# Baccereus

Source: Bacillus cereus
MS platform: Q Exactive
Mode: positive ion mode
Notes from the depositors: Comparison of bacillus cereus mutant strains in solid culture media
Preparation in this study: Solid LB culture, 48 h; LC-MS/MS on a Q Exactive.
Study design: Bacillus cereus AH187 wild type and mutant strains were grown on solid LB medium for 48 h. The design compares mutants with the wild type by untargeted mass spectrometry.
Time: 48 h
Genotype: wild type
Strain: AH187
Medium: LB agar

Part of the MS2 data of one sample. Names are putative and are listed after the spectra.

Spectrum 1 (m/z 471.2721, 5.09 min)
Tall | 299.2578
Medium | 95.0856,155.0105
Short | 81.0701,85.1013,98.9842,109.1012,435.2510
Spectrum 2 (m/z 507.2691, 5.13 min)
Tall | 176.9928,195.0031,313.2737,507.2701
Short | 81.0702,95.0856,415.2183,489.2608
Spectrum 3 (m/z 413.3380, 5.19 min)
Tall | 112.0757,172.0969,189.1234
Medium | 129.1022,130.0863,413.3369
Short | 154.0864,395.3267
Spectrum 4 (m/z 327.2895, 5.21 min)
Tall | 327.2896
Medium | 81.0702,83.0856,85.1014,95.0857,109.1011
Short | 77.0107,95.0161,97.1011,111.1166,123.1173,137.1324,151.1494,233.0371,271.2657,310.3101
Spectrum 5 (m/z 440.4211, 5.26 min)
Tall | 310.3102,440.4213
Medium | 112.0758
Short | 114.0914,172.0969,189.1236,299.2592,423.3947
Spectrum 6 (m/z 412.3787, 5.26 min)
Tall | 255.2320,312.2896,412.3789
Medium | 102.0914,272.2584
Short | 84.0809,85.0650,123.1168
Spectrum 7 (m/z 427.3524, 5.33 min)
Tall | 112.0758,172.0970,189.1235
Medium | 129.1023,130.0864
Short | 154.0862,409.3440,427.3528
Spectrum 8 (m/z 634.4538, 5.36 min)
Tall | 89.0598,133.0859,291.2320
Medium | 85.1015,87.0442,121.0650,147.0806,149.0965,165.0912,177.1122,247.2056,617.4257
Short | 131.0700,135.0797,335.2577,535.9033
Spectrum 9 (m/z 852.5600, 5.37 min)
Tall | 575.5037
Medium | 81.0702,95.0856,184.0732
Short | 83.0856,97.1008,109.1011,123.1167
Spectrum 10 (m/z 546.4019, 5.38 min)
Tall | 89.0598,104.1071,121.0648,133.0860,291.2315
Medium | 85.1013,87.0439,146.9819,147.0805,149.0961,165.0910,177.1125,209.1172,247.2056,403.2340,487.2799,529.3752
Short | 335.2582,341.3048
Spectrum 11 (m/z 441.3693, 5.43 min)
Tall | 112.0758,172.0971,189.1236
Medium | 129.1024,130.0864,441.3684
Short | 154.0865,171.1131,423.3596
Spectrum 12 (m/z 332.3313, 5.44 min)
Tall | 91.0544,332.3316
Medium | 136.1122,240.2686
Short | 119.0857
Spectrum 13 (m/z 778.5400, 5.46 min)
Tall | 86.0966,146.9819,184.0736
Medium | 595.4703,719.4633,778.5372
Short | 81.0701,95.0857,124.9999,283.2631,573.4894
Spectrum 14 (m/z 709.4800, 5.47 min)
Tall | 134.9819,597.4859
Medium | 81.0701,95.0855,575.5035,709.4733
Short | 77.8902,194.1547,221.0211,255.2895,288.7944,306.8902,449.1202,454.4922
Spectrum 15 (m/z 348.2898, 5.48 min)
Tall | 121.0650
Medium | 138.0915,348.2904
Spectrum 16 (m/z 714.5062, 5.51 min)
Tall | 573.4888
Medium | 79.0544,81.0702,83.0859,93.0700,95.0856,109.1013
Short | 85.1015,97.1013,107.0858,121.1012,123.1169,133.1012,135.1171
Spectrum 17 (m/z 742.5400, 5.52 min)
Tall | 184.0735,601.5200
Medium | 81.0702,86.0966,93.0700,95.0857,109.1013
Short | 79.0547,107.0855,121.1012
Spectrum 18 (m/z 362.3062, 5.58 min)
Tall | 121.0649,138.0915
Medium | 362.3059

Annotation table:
1 (471.2721): [M+H]+ of LPG 15:0, C21H43O9P.
Annotated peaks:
  81.0701 C6H9+
  85.1013 C6H13+
  95.0856 C7H11+
  98.9842 H4O4P+
  109.1012 C8H13+
  155.0105 C3H8O5P+
  299.2578 C18H35O3+
  435.2510 C21H40O7P+ (loss of 2 H2O)
2 (507.2691): [M+Na]+ of LPG 16:0, C22H45O9P. Estimated probability 0.92.
Annotated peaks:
  81.0702 C6H9+
  95.0856 C7H11+
  176.9928 C3H7NaO5P+
  195.0031 C3H9NaO6P+
  313.2737 C19H37O3+
  489.2608 C22H43NaO8P+ (loss of H2O)
  507.2701 C22H45NaO9P+ precursor
3 (413.3380): Likely formula C23H44N2O4 ([M+H]+, ion C23H45N2O4+). Class: Carboxylic acids and derivatives. Estimated probability 0.95.
Candidates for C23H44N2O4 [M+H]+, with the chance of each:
  CCCCCCCCCCCCCCC(=O)NCCCCC(NC(C)=O)C(=O)O (in silico) (0.13)
  not listed (0.87)
Annotated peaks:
  112.0757 C6H10NO+
  129.1022 C6H13N2O+
  130.0863 C6H12NO2+
  154.0864 C8H12NO2+
  172.0969 C8H14NO3+
  189.1234 C8H17N2O3+
  395.3267 C23H43N2O3+ (loss of H2O)
  413.3369 C23H45N2O4+ precursor
4 (327.2895): Composition C20H39O3+; not identified further. Estimated probability 0.99.
Annotated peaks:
  81.0702 C6H9+
  83.0856 C6H11+
  85.1014 C6H13+
  95.0857 C7H11+
  97.1011 C7H13+
  109.1011 C8H13+
  111.1166 C8H15+
  123.1173 C9H15+
  137.1324 C10H17+
  327.2896 C20H39O3+ precursor
5 (440.4211): C26H54N3O2+ fits the precursor and fragments; [M+H]+ of C26H53N3O2. Structure not assigned.
Annotated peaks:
  112.0758 C6H10NO+
  114.0914 C6H12NO+
  310.3102 C20H40NO+
  423.3947 C26H51N2O2+ (loss of NH3)
  440.4213 C26H54N3O2+ precursor
6 (412.3787): Likely formula C25H49NO3 ([M+H]+, ion C25H50NO3+). Class: Fatty Acyls. Estimated probability 0.90.
Candidates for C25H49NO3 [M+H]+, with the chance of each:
  CCCCCCCCCCCCCC(=O)OCCN1C(C)(C)CC(O)CC1(C)C (in silico) (0.18)
  not listed (0.82)
Annotated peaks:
  84.0809 C5H10N+
  85.0650 C5H9O+
  102.0914 C5H12NO+
  123.1168 C9H15+
  255.2320 C16H31O2+
  272.2584 C16H34NO2+
  312.2896 C19H38NO2+
  412.3789 C25H50NO3+ precursor
7 (427.3524): Likely formula C24H46N2O4 ([M+H]+, ion C24H47N2O4+). Estimated probability 0.83.
Candidates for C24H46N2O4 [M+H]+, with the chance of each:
  2-acetamido-6-(hexadecanoylamino)hexanoic acid, CCCCCCCCCCCCCCCC(=O)NCCCCC(NC(C)=O)C(=O)O (0.43)
  6-acetamido-2-(hexadecanoylamino)hexanoic acid, CCCCCCCCCCCCCCCC(=O)NC(CCCCNC(C)=O)C(=O)O (0.15)
  6-(dodecanoylamino)-2-(hexanoylamino)hexanoic acid, CCCCCCCCCCCC(=O)NCCCCC(NC(=O)CCCCC)C(=O)O (0.13)
  not listed (0.29)
Annotated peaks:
  112.0758 C6H10NO+
  129.1023 C6H13N2O+
  130.0864 C6H12NO2+
  154.0862 C8H12NO2+
  172.0970 C8H14NO3+
  189.1235 C8H17N2O3+
  409.3440 C24H45N2O3+ (loss of H2O)
  427.3528 C24H47N2O4+ precursor
8 (634.4538): C33H60O10, [M+NH4]+: Nonoxynol-9 or an isomer (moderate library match). C(CCCCCC)CCc1ccc(OCCOCCOCCOCCOCCOCCOCCOCCOCCO)cc1. Class: Benzenoids / Phenol ethers.
Annotated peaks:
  85.1015 C6H13+
  87.0442 C4H7O2+
  89.0598 C4H9O2+
  121.0650 C8H9O+
  131.0700 C6H11O3+
  133.0859 C6H13O3+
  135.0797 C9H11O+
  147.0806 C10H11O+
  149.0965 C10H13O+
  165.0912 C10H13O2+
  177.1122 C8H17O4+
  247.2056 C17H27O+
  291.2320 C19H31O2+
  335.2577 C21H35O3+
  617.4257 C33H61O10+ (loss of NH3)
9 (852.5600): PI 34:2, C43H79O13P, [M+NH4]+; phosphatidylinositol by its class-specific fragments.
Annotated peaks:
  81.0702 C6H9+
  83.0856 C6H11+
  95.0856 C7H11+
  97.1008 C7H13+
  109.1011 C8H13+
  123.1167 C9H15+
  575.5037 C37H67O4+
10 (546.4019): Composition C29H56NO8+; not identified further. Class: Phenol ethers. Estimated probability 1.00.
Annotated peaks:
  85.1013 C6H13+
  87.0439 C4H7O2+
  121.0648 C8H9O+
  147.0805 C10H11O+
  149.0961 C10H13O+
  165.0910 C10H13O2+
  209.1172 C12H17O3+
  247.2056 C17H27O+
  291.2315 C19H31O2+
  341.3048 C21H41O3+
  403.2340 C20H35O8+
  529.3752 C29H53O8+ (loss of NH3)
11 (441.3693): Likely formula C25H48N2O4 ([M+H]+, ion C25H49N2O4+).
Annotated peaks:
  112.0758 C6H10NO+
  129.1024 C6H13N2O+
  130.0864 C6H12NO2+
  154.0865 C8H12NO2+
  171.1131 C8H15N2O2+
  172.0971 C8H14NO3+
  189.1236 C8H17N2O3+
  423.3596 C25H47N2O3+ (loss of H2O)
  441.3684 C25H49N2O4+ precursor
12 (332.3313): Composition C23H42N+; not identified further.
Annotated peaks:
  91.0544 C7H7+
  119.0857 C9H11+
  136.1122 C9H14N+
  240.2686 C16H34N+ (loss of C7H8)
  332.3316 C23H42N+ precursor
13 (778.5400): Composition C42H78NNaO8P+; not identified further. Class: Glycerophospholipids. Estimated probability 0.97.
Annotated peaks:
  81.0701 C6H9+
  86.0966 C5H12N+
  95.0857 C7H11+
  146.9819 C2H5NaO4P+
  283.2631 C18H35O2+
  573.4894 C37H65O4+
  719.4633 C39H69NaO8P+ (loss of C3H9N)
  778.5372 C42H78NNaO8P+ precursor
14 (709.4800): Likely formula C38H71O8P ([M+Na]+, ion C38H71NaO8P+). Class: Glycerophospholipids.
Candidates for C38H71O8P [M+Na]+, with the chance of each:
  CCCCCC=CCC=CCCCCCCCC(=O)OC(COC(=O)CCCCCCCCCCCCCCC)COP(=O)(O)OC (0.30)
  CCCCCC=CCC=CCCCCCCCC(=O)OCC(COP(=O)(O)OC)OC(=O)CCCCCCCCCCCCCCC (in silico) (0.05)
  CCCCCCC=CCC=CCCCCCCCC(=O)OC(COC(=O)CCCCCCCCCCCCCC)COP(=O)(O)OC (0.04)
  CCCCCC=CCC=CCCCCCCCCCC(=O)OC(COC(=O)CCCCCCCCCCCCC)COP(=O)(O)OC (0.03)
  not listed (0.58)
Annotated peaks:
  81.0701 C6H9+
  95.0855 C7H11+
  134.9819 CH5NaO4P+
  709.4733 C38H71NaO8P+ precursor
15 (348.2898): Composition C22H38NO2+; not identified further. Class: Phenols. Estimated probability 1.00.
Annotated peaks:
  121.0650 C8H9O+
  138.0915 C8H12NO+
  348.2904 C22H38NO2+ precursor
16 (714.5062): Level 3: PE 34:3 | C39H72NO8P | [M+H]+.
Annotated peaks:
  79.0544 C6H7+
  81.0702 C6H9+
  83.0859 C6H11+
  85.1015 C6H13+
  93.0700 C7H9+
  95.0856 C7H11+
  97.1013 C7H13+
  107.0858 C8H11+
  109.1013 C8H13+
  121.1012 C9H13+
  123.1169 C9H15+
  133.1012 C10H13+
  135.1171 C10H15+
  573.4888 C37H65O4+
17 (742.5400): Composition C41H77NO8P+; not identified further. Class: Glycerophospholipids. Estimated probability 1.00.
Annotated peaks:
  79.0547 C6H7+
  81.0702 C6H9+
  86.0966 C5H12N+
  93.0700 C7H9+
  95.0857 C7H11+
  107.0855 C8H11+
  109.1013 C8H13+
  121.1012 C9H13+
  184.0735 C5H15NO4P+
  601.5200 C39H69O4+
18 (362.3062): Composition C23H40NO2+; not identified further.
Annotated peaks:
  121.0649 C8H9O+
  138.0915 C8H12NO+
  362.3059 C23H40NO2+ precursor
